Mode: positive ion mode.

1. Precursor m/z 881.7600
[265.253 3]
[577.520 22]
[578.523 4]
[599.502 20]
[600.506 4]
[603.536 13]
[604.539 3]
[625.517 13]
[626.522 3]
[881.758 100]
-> C55H102NaO6+; most likely C55H102O6 as [M+Na]+. No structure assigned. Likely class: Glycerolipids. Observed at 1682 s.
Assigned peaks: 265.253 C18H33O+; 577.520 C37H69O4+; 625.517 C39H70NaO4+; 881.758 C55H102NaO6+ (precursor)

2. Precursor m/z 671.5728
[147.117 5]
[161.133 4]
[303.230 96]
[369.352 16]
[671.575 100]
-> Level 3: C45H76O2 | [M+Na]+ | CE 18:2 or isomer. The chain is known only by its carbons and double bonds. Compound class: cholesteryl ester. Observed at 1693 s.
Assigned peaks: 161.133 C12H17+; 303.230 C18H32NaO2+; 369.352 C27H45+; 671.575 C45H76NaO2+ (precursor)

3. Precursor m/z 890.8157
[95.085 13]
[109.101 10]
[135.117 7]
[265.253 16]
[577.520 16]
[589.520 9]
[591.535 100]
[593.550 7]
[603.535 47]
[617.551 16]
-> [M+NH4]+ of TG 53:2, C56H104O6 (rule-based lipid annotation). Only the total of carbons and double bonds is known. Observed at 1700 s.
Assigned peaks: 95.085 C7H11+; 109.101 C8H13+; 135.117 C10H15+; 265.253 C18H33O+; 577.520 C37H69O4+; 589.520 C38H69O4+; 591.535 C38H71O4+; 593.550 C38H73O4+; 603.535 C39H71O4+; 617.551 C40H73O4+

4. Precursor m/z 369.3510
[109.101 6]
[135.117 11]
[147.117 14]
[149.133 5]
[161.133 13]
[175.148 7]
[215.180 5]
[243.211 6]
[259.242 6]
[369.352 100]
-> The ion is C27H45+. Likely class: Steroids and steroid derivatives. Observed at 1702 s.
Assigned peaks: 109.101 C8H13+; 135.117 C10H15+; 147.117 C11H15+; 149.133 C11H17+; 161.133 C12H17+; 175.148 C13H19+; 215.180 C16H23+; 243.211 C18H27+; 259.242 C19H31+; 369.352 C27H45+ (precursor)

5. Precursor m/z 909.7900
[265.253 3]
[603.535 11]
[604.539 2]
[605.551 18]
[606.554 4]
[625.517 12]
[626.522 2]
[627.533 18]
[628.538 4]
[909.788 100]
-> C57H106NaO6+; most likely C57H106O6 as [M+Na]+. No structure assigned. Likely class: Glycerolipids. Observed at 1705 s.
Assigned peaks: 265.253 C18H33O+; 625.517 C39H70NaO4+; 909.788 C57H106NaO6+ (precursor)

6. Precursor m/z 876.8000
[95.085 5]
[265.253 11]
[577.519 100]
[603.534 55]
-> Level 3: TG 52:2 | C55H102O6 | [M+NH4]+. Sum composition; the individual chains are not resolved. Observed at 1713 s.
Assigned peaks: 95.085 C7H11+; 265.253 C18H33O+; 577.519 C37H69O4+; 603.534 C39H71O4+

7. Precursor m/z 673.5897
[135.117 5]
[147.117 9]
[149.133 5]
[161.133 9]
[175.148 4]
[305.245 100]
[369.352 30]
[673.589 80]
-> C45H78NaO2+; most likely C45H78O2 as [M+Na]+. No structure assigned. Likely class: Steroids and steroid derivatives. Observed at 1728 s.
Assigned peaks: 135.117 C10H15+; 147.117 C11H15+; 149.133 C11H17+; 161.133 C12H17+; 175.148 C13H19+; 305.245 C18H34NaO2+; 369.352 C27H45+; 673.589 C45H78NaO2+ (precursor)

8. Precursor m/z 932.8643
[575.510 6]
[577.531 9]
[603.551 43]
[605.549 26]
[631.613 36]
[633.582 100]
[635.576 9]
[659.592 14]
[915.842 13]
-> C59H114NO6+; most likely C59H110O6 as [M+NH4]+. No structure assigned. Likely class: Glycerolipids. Observed at 1732 s.
Assigned peaks: 605.549 C39H73O4+; 633.582 C41H77O4+; 915.842 C59H111O6+ (NH3 lost)

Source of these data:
Sample origin: Homo sapiens
Mass spectrometer: LTQ Velos ETD
Study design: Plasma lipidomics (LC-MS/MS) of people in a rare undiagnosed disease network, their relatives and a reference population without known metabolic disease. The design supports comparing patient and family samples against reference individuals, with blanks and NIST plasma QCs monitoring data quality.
Method: LC-MS/MS lipidomics positive mode
Clinical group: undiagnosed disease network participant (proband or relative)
Material: blood plasma
Data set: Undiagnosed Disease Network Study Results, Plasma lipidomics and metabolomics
